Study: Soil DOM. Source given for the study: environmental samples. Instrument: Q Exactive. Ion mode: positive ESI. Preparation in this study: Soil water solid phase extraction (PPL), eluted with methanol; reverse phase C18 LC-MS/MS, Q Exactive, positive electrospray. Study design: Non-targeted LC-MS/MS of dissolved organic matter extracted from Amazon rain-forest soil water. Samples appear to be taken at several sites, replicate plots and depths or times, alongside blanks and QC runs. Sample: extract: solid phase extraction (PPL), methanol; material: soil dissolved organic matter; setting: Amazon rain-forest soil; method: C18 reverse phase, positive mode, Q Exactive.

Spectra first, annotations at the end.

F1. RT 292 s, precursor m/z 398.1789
363.1420 | 100% = C19H23O7+ loss of H2O + NH3
345.1315 | 67% = C19H21O6+ loss of 2 H2O + NH3
317.1361 | 53% = C18H21O5+ loss of CH7NO3
381.1541 | 48% = C19H25O8+ loss of NH3
335.1474 | 39% = C18H23O6+ loss of CH5NO2
299.1262 | 34% = C18H19O4+ loss of CH9NO4
303.1205 | 33% = C17H19O5+ loss of C2H9NO3
363.1046 | 29%
363.1806 | 27%
381.1140 | 26%
257.1156 | 26% = C16H17O3+
345.1677 | 24%
271.0952 | 23% = C16H15O4+
289.1419 | 22% = C17H21O4+
243.1004 | 21%
275.1257 | 21% = C16H19O4+
331.1155 | 21% = C18H19O6+ loss of CH9NO2
271.1320 | 21% = C17H19O3+
303.0845 | 21% = C16H15O6+ loss of C3H13NO2
261.1107 | 20% = C15H17O4+
299.1619 | 20%
275.0901 | 20%
285.1105 | 20% = C17H17O4+
289.1056 | 19% = C16H17O5+
335.1093 | 19%
317.1005 | 18% = C17H17O6+ loss of C2H11NO2
215.1054 | 18% = C14H15O2+
321.1320 | 18% = C17H21O6+ loss of C2H7NO2
F2. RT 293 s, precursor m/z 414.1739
379.1364 | 100% = C19H23O8+ loss of H2O + NH3
361.1256 | 58% = C19H21O7+ loss of 2 H2O + NH3
333.1316 | 55% = C18H21O6+ loss of CH7NO3
351.1423 | 54% = C18H23O7+ loss of CH5NO2
397.1490 | 53% = C19H25O9+ loss of NH3
361.1642 | 48%
379.1758 | 40%
273.1105 | 40% = C16H17O4+
315.1196 | 38%
319.1159 | 36% = C17H19O6+ loss of C2H9NO3
291.1206 | 32% = C16H19O5+
287.1262 | 30% = C17H19O4+
301.1055 | 30% = C17H17O5+
333.1679 | 27%
305.1360 | 26% = C17H21O5+
315.1573 | 26%
343.1530 | 25%
255.1008 | 24% = C16H15O3+
257.1169 | 23% = C16H17O3+
241.1212 | 23% = C16H17O2+
189.0900 | 23% = C12H13O2+
213.0905 | 22% = C14H13O2+
347.1111 | 22% = C18H19O7+ loss of CH9NO2
301.1412 | 22% = C18H21O4+
379.0986 | 21%
245.1156 | 21% = C15H17O3+
305.0995 | 20% = C16H17O6+
365.1226 | 20% = C18H21O8+ loss of CH7NO
F3. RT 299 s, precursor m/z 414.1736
379.1365 | 100% = C19H23O8+ loss of H2O + NH3
333.1313 | 59% = C18H21O6+ loss of CH7NO3
351.1423 | 58% = C18H23O7+ loss of CH5NO2
361.1272 | 45% = C19H21O7+ loss of 2 H2O + NH3
361.1633 | 40%
397.1460 | 38% = C19H25O9+ loss of NH3
379.1819 | 36%
273.1101 | 33% = C16H17O4+
319.1163 | 32% = C17H19O6+ loss of C2H9NO3
301.1057 | 31% = C17H17O5+
315.1207 | 29% = C18H19O5+ loss of CH9NO4
365.1223 | 27% = C18H21O8+ loss of CH7NO
347.1112 | 26% = C18H19O7+ loss of CH9NO2
305.1361 | 25% = C17H21O5+
343.1525 | 25%
333.1675 | 25%
315.1569 | 23%
259.0953 | 23%
337.1268 | 23% = C17H21O7+ loss of C2H7NO2
287.1261 | 22% = C17H19O4+
301.1409 | 22%
245.1164 | 22% = C15H17O3+
231.1003 | 21% = C14H15O3+
277.1066 | 21% = C15H17O5+
199.1103 | 20% = C14H15O+
229.1218 | 20% = C15H17O2+
275.1266 | 20% = C16H19O4+
343.1159 | 20% = C19H19O6+ loss of H9NO3
F4. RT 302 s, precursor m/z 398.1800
363.1424 | 100% = C19H23O7+ loss of H2O + NH3
345.1324 | 66% = C19H21O6+ loss of 2 H2O + NH3
317.1364 | 58% = C18H21O5+ loss of CH7NO3
381.1529 | 57% = C19H25O8+ loss of NH3
303.1217 | 41% = C17H19O5+ loss of C2H9NO3
299.1255 | 35% = C18H19O4+ loss of CH9NO4
335.1465 | 34% = C18H23O6+ loss of CH5NO2
289.1415 | 32% = C17H21O4+
345.1692 | 31%
257.1161 | 29% = C16H17O3+
363.1047 | 27%
271.1319 | 25% = C17H19O3+
229.1218 | 25% = C15H17O2+
363.1801 | 23%
289.1047 | 22% = C16H17O5+
285.1103 | 21% = C17H17O4+
321.1319 | 20% = C17H21O6+ loss of C2H7NO2
275.1275 | 19% = C16H19O4+
299.1623 | 18%
381.1136 | 18%
231.1008 | 17% = C14H15O3+
317.1718 | 17%
327.1578 | 17%
303.0846 | 17% = C16H15O6+ loss of C3H13NO2
327.1196 | 16%
161.0952 | 16% = C11H13O+
255.1369 | 16% = C17H19O2+
157.1003 | 16% = C12H13+
F5. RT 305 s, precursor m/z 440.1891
405.1536 | 100% = C21H25O8+ loss of H2O + NH3
359.1476 | 66% = C20H23O6+ loss of CH7NO3
387.1405 | 64%
377.1590 | 49% = C20H25O7+ loss of CH5NO2
423.1684 | 47%
405.1125 | 42%
341.1358 | 39% = C20H21O5+ loss of CH9NO4
299.1262 | 36% = C18H19O4+
313.1411 | 35% = C19H21O4+
345.1323 | 35% = C19H21O6+ loss of C2H9NO3
377.1197 | 35%
387.1805 | 34%
317.1369 | 32% = C18H21O5+
327.1213 | 29% = C19H19O5+
331.1541 | 27%
215.1067 | 26% = C14H15O2+
227.1064 | 26% = C15H15O2+
359.1101 | 26% = C19H19O7+ loss of C2H11NO2
271.1314 | 25% = C17H19O3+
423.1191 | 25%
299.0901 | 24%
295.1312 | 23% = C19H19O3+
285.1111 | 23%
257.1163 | 23% = C16H17O3+
373.1265 | 22% = C20H21O7+ loss of CH9NO2
391.1374 | 22% = C20H23O8+ loss of CH7NO
345.0956 | 22% = C18H17O7+ loss of C3H13NO2
331.1158 | 21% = C18H19O6+
F6. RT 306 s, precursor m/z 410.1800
375.1430 | 100% = C20H23O7+ loss of H2O + NH3
393.1530 | 65% = C20H25O8+ loss of NH3
357.1317 | 63% = C20H21O6+ loss of 2 H2O + NH3
329.1367 | 53% = C19H21O5+ loss of CH7NO3
347.1476 | 39% = C19H23O6+ loss of CH5NO2
311.1276 | 33% = C19H19O4+ loss of CH9NO4
375.1805 | 32%
301.1420 | 31% = C18H21O4+
375.1046 | 31%
269.1156 | 30% = C17H17O3+
357.1689 | 28%
283.1313 | 24% = C18H19O3+
315.1215 | 23% = C18H19O5+ loss of C2H9NO3
333.1305 | 21% = C18H21O6+ loss of C2H7NO2
241.1210 | 21% = C16H17O2+
287.1259 | 21% = C17H19O4+
257.1156 | 20% = C16H17O3+
243.0995 | 19%
285.1458 | 19%
283.0949 | 18% = C17H15O4+
347.1108 | 18% = C18H19O7+ loss of C2H9NO
329.1730 | 17%
255.1374 | 17% = C17H19O2+
393.1125 | 17%
329.1012 | 16% = C18H17O6+ loss of C2H11NO2
357.0945 | 14%
347.1826 | 12%
393.1953 | 11%
F7. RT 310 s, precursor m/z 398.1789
363.1422 | 100% = C19H23O7+ loss of H2O + NH3
345.1318 | 52% = C19H21O6+ loss of 2 H2O + NH3
381.1530 | 51% = C19H25O8+ loss of NH3
317.1364 | 45% = C18H21O5+ loss of CH7NO3
335.1476 | 36% = C18H23O6+ loss of CH5NO2
363.1800 | 30%
299.1263 | 29% = C18H19O4+ loss of CH9NO4
303.1214 | 28% = C17H19O5+ loss of C2H9NO3
345.1689 | 27%
289.1422 | 26% = C17H21O4+
363.1039 | 25%
275.1264 | 24% = C16H19O4+
257.1161 | 22% = C16H17O3+
321.1327 | 21% = C17H21O6+ loss of C2H7NO2
285.1099 | 20% = C17H17O4+
271.1313 | 19% = C17H19O3+
271.0955 | 18% = C16H15O4+
229.1221 | 18% = C15H17O2+
335.1103 | 18% = C17H19O7+ loss of C2H9NO
317.1725 | 17%
201.0897 | 17% = C13H13O2+
259.1311 | 17% = C16H19O3+
299.1628 | 17%
247.0953 | 17% = C14H15O4+
243.1003 | 17%
381.1142 | 16%
175.0749 | 15% = C11H11O2+
173.0951 | 15% = C12H13O+
F8. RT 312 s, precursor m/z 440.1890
405.1523 | 100% = C21H25O8+ loss of H2O + NH3
359.1478 | 59% = C20H23O6+ loss of CH7NO3
387.1409 | 45% = C21H23O7+ loss of 2 H2O + NH3
377.1579 | 44% = C20H25O7+ loss of CH5NO2
423.1674 | 38%
387.1855 | 36% = C18H29NO8+•
317.1368 | 32% = C18H21O5+
341.1373 | 30% = C20H21O5+ loss of CH9NO4
345.1323 | 30% = C19H21O6+ loss of C2H9NO3
405.1118 | 29%
299.1259 | 28% = C18H19O4+
405.1927 | 27%
341.1741 | 24%
295.1315 | 24% = C19H19O3+
327.1209 | 23% = C19H19O5+
285.1466 | 22% = C18H21O3+
377.1195 | 22%
229.1216 | 21% = C15H17O2+
241.1214 | 21% = C16H17O2+
387.1027 | 20%
211.1112 | 20% = C15H15O+
313.1408 | 19% = C19H21O4+
331.1152 | 19% = C18H19O6+
359.1103 | 18% = C19H19O7+ loss of C2H11NO2
243.0990 | 18%
257.1169 | 18% = C16H17O3+
373.1257 | 18% = C20H21O7+ loss of CH9NO2
363.1434 | 18% = C19H23O7+ loss of C2H7NO2
F9. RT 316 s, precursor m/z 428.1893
393.1535 | 100% = C20H25O8+ loss of H2O + NH3
375.1422 | 62% = C20H23O7+ loss of 2 H2O + NH3
347.1480 | 56% = C19H23O6+ loss of CH7NO3
365.1584 | 55% = C19H25O7+ loss of CH5NO2
411.1667 | 34%
315.1213 | 32% = C18H19O5+
329.1368 | 31% = C19H21O5+ loss of CH9NO4
333.1322 | 28% = C18H21O6+ loss of C2H9NO3
287.1260 | 27% = C17H19O4+
375.1806 | 26%
361.1264 | 24% = C19H21O7+ loss of CH9NO2
301.1053 | 23% = C17H17O5+
393.1136 | 23%
351.1423 | 22% = C18H23O7+ loss of C2H7NO2
305.1372 | 22% = C17H21O5+
357.1317 | 20% = C20H21O6+ loss of H9NO3
273.1108 | 20%
227.1062 | 20% = C15H15O2+
319.1159 | 20% = C17H19O6+
319.1533 | 20% = C18H23O5+
347.1102 | 19% = C18H19O7+ loss of C2H11NO2
199.1110 | 18% = C14H15O+
301.1422 | 18% = C18H21O4+
259.1320 | 18% = C16H19O3+
189.0900 | 18% = C12H13O2+
269.1147 | 17%
241.1218 | 17%
379.1376 | 17% = C19H23O8+ loss of CH7NO
F10. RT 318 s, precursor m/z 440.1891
405.1536 | 100% = C21H25O8+ loss of H2O + NH3
359.1473 | 59% = C20H23O6+ loss of CH7NO3
377.1581 | 49% = C20H25O7+ loss of CH5NO2
387.1395 | 45%
405.1120 | 45%
387.1851 | 40%
299.1261 | 38% = C18H19O4+
423.1626 | 34% = C21H27O9+ loss of NH3
327.1202 | 32% = C19H19O5+
345.1315 | 31% = C19H21O6+ loss of C2H9NO3
189.0906 | 27% = C12H13O2+
313.1416 | 27% = C19H21O4+
271.1313 | 27% = C17H19O3+
341.1358 | 26% = C20H21O5+ loss of CH9NO4
317.1365 | 26% = C18H21O5+
405.1928 | 25%
377.1201 | 25% = C19H21O8+ loss of C2H9NO
369.1305 | 24% = C21H21O6+ loss of H9NO3
363.1415 | 23% = C19H23O7+ loss of C2H7NO2
283.1310 | 23% = C18H19O3+
215.1062 | 23% = C14H15O2+
173.0957 | 23% = C12H13O+
331.1534 | 23% = C19H23O5+
295.1313 | 23% = C19H19O3+
359.1107 | 22% = C19H19O7+ loss of C2H11NO2
281.1159 | 22% = C18H17O3+
341.1739 | 21%
229.1208 | 21% = C15H17O2+
F11. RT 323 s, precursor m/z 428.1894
393.1530 | 100% = C20H25O8+ loss of H2O + NH3
375.1422 | 56% = C20H23O7+ loss of 2 H2O + NH3
347.1473 | 55% = C19H23O6+ loss of CH7NO3
365.1578 | 48% = C19H25O7+ loss of CH5NO2
411.1662 | 40%
287.1267 | 34% = C17H19O4+
333.1313 | 32% = C18H21O6+ loss of C2H9NO3
329.1361 | 30% = C19H21O5+ loss of CH9NO4
315.1204 | 30% = C18H19O5+
361.1273 | 29% = C19H21O7+ loss of CH9NO2
245.1157 | 28% = C15H17O3+
301.1424 | 25% = C18H21O4+
365.1204 | 25% = C18H21O8+ loss of C2H9NO
375.1804 | 23%
357.1293 | 22%
319.1167 | 22% = C17H19O6+
173.0955 | 22% = C12H13O+
393.1133 | 22%
351.1424 | 21% = C18H23O7+ loss of C2H7NO2
215.1063 | 21% = C14H15O2+
243.0999 | 20%
375.1033 | 20%
199.1104 | 19% = C14H15O+
243.1373 | 19% = C16H19O2+
231.1012 | 19% = C14H15O3+
379.1364 | 19% = C19H23O8+ loss of CH7NO
343.1157 | 19% = C19H19O6+ loss of CH11NO3
83.0489 | 19% = C5H7O+
F12. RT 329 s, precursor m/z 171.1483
171.1484 | 100% = C9H19N2O+ precursor
89.0706 | 73% = C3H9N2O+ loss of C6H10
83.0853 | 12% = C6H11+ loss of C3H8N2O
F13. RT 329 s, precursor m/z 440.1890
405.1517 | 100% = C21H25O8+ loss of H2O + NH3
359.1473 | 56% = C20H23O6+ loss of CH7NO3
423.1604 | 54%
387.1393 | 47%
377.1578 | 44% = C20H25O7+ loss of CH5NO2
387.1811 | 41%
341.1372 | 38% = C20H21O5+ loss of CH9NO4
345.1310 | 35% = C19H21O6+ loss of C2H9NO3
317.1370 | 34% = C18H21O5+
369.1689 | 32%
405.1925 | 30%
313.1414 | 28% = C19H21O4+
245.1167 | 27% = C15H17O3+
299.1266 | 27% = C18H19O4+
257.1153 | 27% = C16H17O3+
331.1521 | 27% = C19H23O5+
123.0798 | 27% = C8H11O+
229.1219 | 26% = C15H17O2+
391.1376 | 25% = C20H23O8+ loss of CH7NO
327.1216 | 25% = C19H19O5+
285.1109 | 25%
135.0802 | 24% = C9H11O+
440.1906 | 24% = C21H30NO9+ precursor
261.1109 | 24% = C15H17O4+
405.1121 | 24%
315.1569 | 23% = C19H23O4+
295.1300 | 23%
269.1163 | 23%
F14. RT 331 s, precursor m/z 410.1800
375.1418 | 100% = C20H23O7+ loss of H2O + NH3
393.1526 | 56% = C20H25O8+ loss of NH3
357.1315 | 50% = C20H21O6+ loss of 2 H2O + NH3
347.1476 | 47% = C19H23O6+ loss of CH5NO2
329.1373 | 47% = C19H21O5+ loss of CH7NO3
357.1686 | 33%
375.1809 | 30%
287.1262 | 28% = C17H19O4+
315.1208 | 26% = C18H19O5+ loss of C2H9NO3
297.1103 | 26% = C18H17O4+
311.1264 | 21% = C19H19O4+ loss of CH9NO4
269.1165 | 20% = C17H17O3+
329.1733 | 20%
311.1627 | 20%
301.1417 | 19% = C18H21O4+
333.1304 | 18%
361.1281 | 17% = C19H21O7+ loss of CH7NO
227.1058 | 17% = C15H15O2+
339.1575 | 17%
331.1523 | 16% = C19H23O5+ loss of CH5NO3
343.1151 | 16% = C19H19O6+ loss of CH9NO2
243.1370 | 16% = C16H19O2+
315.1561 | 15%
287.0926 | 14%
393.1107 | 13%
301.1086 | 12%
375.1060 | 12%
255.1373 | 10% = C17H19O2+
F15. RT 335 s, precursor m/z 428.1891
393.1519 | 100% = C20H25O8+ loss of H2O + NH3
347.1477 | 65% = C19H23O6+ loss of CH7NO3
375.1394 | 59%
411.1675 | 56%
333.1308 | 53% = C18H21O6+ loss of C2H9NO3
365.1578 | 49% = C19H25O7+ loss of CH5NO2
315.1197 | 43%
287.1261 | 36% = C17H19O4+
379.1377 | 36% = C19H23O8+ loss of CH7NO
329.1363 | 33% = C19H21O5+ loss of CH9NO4
305.1367 | 33% = C17H21O5+
319.1519 | 32% = C18H23O5+
351.1418 | 31% = C18H23O7+ loss of C2H7NO2
227.1060 | 31% = C15H15O2+
393.1918 | 30%
361.1265 | 28% = C19H21O7+ loss of CH9NO2
357.1680 | 28%
255.1007 | 28%
375.1801 | 27%
259.1313 | 25% = C16H19O3+
203.1056 | 25% = C13H15O2+
333.0935 | 25%
319.1152 | 23% = C17H19O6+
315.1579 | 22% = C19H23O4+
283.1308 | 22% = C18H19O3+
173.0953 | 22% = C12H13O+
347.1110 | 21% = C18H19O7+ loss of C2H11NO2
393.1122 | 20%
F16. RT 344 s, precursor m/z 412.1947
377.1578 | 100% = C20H25O7+ loss of H2O + NH3
359.1472 | 62% = C20H23O6+ loss of 2 H2O + NH3
395.1716 | 58%
331.1524 | 57% = C19H23O5+ loss of CH7NO3
349.1630 | 44% = C19H25O6+ loss of CH5NO2
377.1196 | 36%
317.1371 | 34% = C18H21O5+ loss of C2H9NO3
303.1579 | 30% = C18H23O4+
313.1414 | 30% = C19H21O4+ loss of CH9NO4
289.1422 | 28% = C17H21O4+
285.1462 | 26% = C18H21O3+
271.1317 | 26% = C17H19O3+
299.1255 | 26% = C18H19O4+
363.1431 | 25% = C19H23O7+ loss of CH7NO
345.1316 | 25% = C19H21O6+ loss of CH9NO2
243.1360 | 23% = C16H19O2+
257.1161 | 22%
303.1212 | 20% = C17H19O5+
317.0999 | 19% = C17H17O6+ loss of C3H13NO2
359.1853 | 18%
335.1478 | 18% = C18H23O6+ loss of C2H7NO2
253.1213 | 18% = C17H17O2+
259.1301 | 17%
359.1098 | 17%
349.1264 | 17% = C18H21O7+ loss of C2H9NO
395.1270 | 16%
189.0904 | 16% = C12H13O2+
211.1103 | 16% = C15H15O+
F17. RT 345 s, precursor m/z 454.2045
419.1689 | 100% = C22H27O8+ loss of H2O + NH3
401.1557 | 51%
391.1750 | 46% = C21H27O7+ loss of CH5NO2
437.1873 | 45%
373.1639 | 39% = C21H25O6+ loss of CH7NO3
405.1517 | 34% = C21H25O8+ loss of CH7NO
359.1488 | 31% = C20H23O6+ loss of C2H9NO3
295.1312 | 27% = C19H19O3+
355.1519 | 27% = C21H23O5+ loss of CH9NO4
313.1414 | 27% = C19H21O4+
341.1376 | 26% = C20H21O5+
373.1245 | 25%
151.0748 | 24% = C9H11O2+
221.1157 | 24% = C13H17O3+
299.1266 | 24%
327.1587 | 23% = C20H23O4+
251.1264 | 23% = C14H19O4+
121.0640 | 23% = C8H9O+
161.0952 | 22% = C11H13O+
331.1528 | 22% = C19H23O5+
125.0593 | 21% = C7H9O2+
419.1275 | 21%
345.1697 | 21%
387.1457 | 20%
359.1098 | 20% = C19H19O7+ loss of C3H13NO2
383.1475 | 19% = C22H23O6+ loss of H9NO3
201.0902 | 19% = C13H13O2+
185.0955 | 18% = C13H13O+
F18. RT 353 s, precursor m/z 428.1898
393.1524 | 100% = C20H25O8+ loss of H2O + NH3
347.1476 | 60% = C19H23O6+ loss of CH7NO3
365.1580 | 58% = C19H25O7+ loss of CH5NO2
333.1316 | 56% = C18H21O6+ loss of C2H9NO3
375.1400 | 45%
411.1630 | 43% = C20H27O9+ loss of NH3
315.1203 | 43% = C18H19O5+
375.1797 | 39%
393.1912 | 36%
329.1356 | 34% = C19H21O5+ loss of CH9NO4
189.0904 | 32% = C12H13O2+
287.1249 | 30%
245.1162 | 30% = C15H17O3+
203.1055 | 27% = C13H15O2+
109.0643 | 27% = C7H9O+
351.1437 | 27% = C18H23O7+ loss of C2H7NO2
301.1422 | 27% = C18H21O4+
259.1314 | 27% = C16H19O3+
361.1263 | 27% = C19H21O7+ loss of CH9NO2
273.1109 | 26%
229.1214 | 26% = C15H17O2+
319.1533 | 26% = C18H23O5+
241.1205 | 26%
147.0795 | 25% = C10H11O+
303.1575 | 25% = C18H23O4+
297.1113 | 24% = C18H17O4+
137.0958 | 23% = C9H13O+
343.1158 | 23% = C19H19O6+ loss of CH11NO3
F19. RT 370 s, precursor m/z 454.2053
419.1685 | 100% = C22H27O8+ loss of H2O + NH3
401.1530 | 45%
391.1757 | 43%
373.1632 | 36% = C21H25O6+ loss of CH7NO3
313.1422 | 35% = C19H21O4+
437.1791 | 30% = C22H29O9+ loss of NH3
401.1965 | 30%
377.1576 | 28% = C20H25O7+ loss of C2H7NO2
359.1478 | 26% = C20H23O6+ loss of C2H9NO3
327.1581 | 26% = C20H23O4+
243.1375 | 25% = C16H19O2+
285.1473 | 24% = C18H21O3+
201.0898 | 24% = C13H13O2+
373.1994 | 24%
203.1061 | 24% = C13H15O2+
355.1518 | 24% = C21H23O5+ loss of CH9NO4
383.1851 | 24%
341.1368 | 23% = C20H21O5+
315.1567 | 22% = C19H23O4+
355.1891 | 22%
387.1419 | 22% = C21H23O7+ loss of CH9NO2
257.1165 | 14% = C16H17O3+
405.1531 | 14% = C21H25O8+ loss of CH7NO
151.0748 | 14% = C9H11O2+
109.0646 | 14% = C7H9O+
331.1515 | 14% = C19H23O5+
359.1092 | 14%
147.0800 | 13% = C10H11O+
F20. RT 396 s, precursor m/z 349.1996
313.1780 | 100% = C20H25O3+ loss of 2 H2O
331.1886 | 91% = C20H27O4+ loss of H2O
271.1677 | 45% = C18H23O2+ loss of C2H6O3
285.1833 | 35% = C19H25O2+ loss of CH2O2 + H2O
201.1269 | 27% = C14H17O+
187.1110 | 26% = C13H15O+
349.2007 | 23% = C20H29O5+ precursor
253.1572 | 21% = C18H21O+ loss of C2H8O4
263.1623 | 18% = C16H23O3+ loss of C4H6O2
245.1522 | 16% = C16H21O2+
247.1326 | 15% = C15H19O3+
183.1160 | 15% = C14H15+
331.1520 | 14%
229.1217 | 13% = C15H17O2+
159.1162 | 12% = C12H15+
211.1106 | 12%
157.1005 | 11% = C12H13+
267.1734 | 10% = C19H23O+ loss of CH6O4
169.1004 | 10% = C13H13+
227.1423 | 10% = C16H19O+
145.1006 | 10% = C11H13+
185.0955 | 10% = C13H13O+
185.1317 | 9% = C14H17+
225.1632 | 9% = C17H21+
285.1476 | 9% = C18H21O3+ loss of C2H8O2
173.0956 | 9% = C12H13O+
147.0797 | 9% = C10H11O+
121.1004 | 9% = C9H13+

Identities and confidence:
F1 (398.1789): C19H28NO8+; most likely C19H24O8 as [M+NH4]+. No structure assigned.
F2 (414.1739): C19H28NO9+; most likely C19H24O9 as [M+NH4]+. No structure assigned.
F3 (414.1736): C19H28NO9+; most likely C19H24O9 as [M+NH4]+. No structure assigned. Estimated probability 0.97.
F4 (398.1800): C19H28NO8+; most likely C19H24O8 as [M+NH4]+. No structure assigned. Estimated probability 0.96.
F5 (440.1891): C21H30NO9+; most likely C21H26O9 as [M+NH4]+. No structure assigned.
F6 (410.1800): C20H28NO8+; most likely C20H24O8 as [M+NH4]+. No structure assigned.
F7 (398.1789): C19H28NO8+; most likely C19H24O8 as [M+NH4]+. No structure assigned. Estimated probability 0.95.
F8 (440.1890): The ion is C21H30NO9+. Estimated probability 0.99.
F9 (428.1893): C20H30NO9+; most likely C20H26O9 as [M+NH4]+. No structure assigned.
F10 (440.1891): C21H30NO9+; most likely C21H26O9 as [M+NH4]+. No structure assigned. Estimated probability 0.93.
F11 (428.1894): C20H30NO9+; most likely C20H26O9 as [M+NH4]+. No structure assigned. Estimated probability 0.95.
F12 (171.1483): C9H19N2O+; most likely C9H18N2O as [M+H]+. No structure assigned. Estimated probability 0.93.
Candidates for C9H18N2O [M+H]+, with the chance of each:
  2-amino-N-cyclohexylpropanamide, CC(N)C(=O)NC1CCCCC1: 0.08
  2-(methylamino)-N-(1-methylcyclopentyl)acetamide, CNCC(=O)NC1(C)CCCC1: 0.04
  1-Cyclohexyl-3-ethylurea, CCNC(=O)NC1CCCCC1: 0.04
  something else: 0.84
F13 (440.1890): C21H30NO9+; most likely C21H26O9 as [M+NH4]+. No structure assigned.
F14 (410.1800): C20H28NO8+; most likely C20H24O8 as [M+NH4]+. No structure assigned.
F15 (428.1891): C20H30NO9+; most likely C20H26O9 as [M+NH4]+. No structure assigned.
F16 (412.1947): C20H30NO8+; most likely C20H26O8 as [M+NH4]+. No structure assigned. Estimated probability 0.96.
F17 (454.2045): C22H32NO9+; most likely C22H28O9 as [M+NH4]+. No structure assigned. Estimated probability 0.95.
F18 (428.1898): C20H30NO9+; most likely C20H26O9 as [M+NH4]+. No structure assigned.
F19 (454.2053): C22H32NO9+; most likely C22H28O9 as [M+NH4]+. No structure assigned. Estimated probability 0.95.
F20 (349.1996): The ion is C20H29O5+. Estimated probability 0.99.
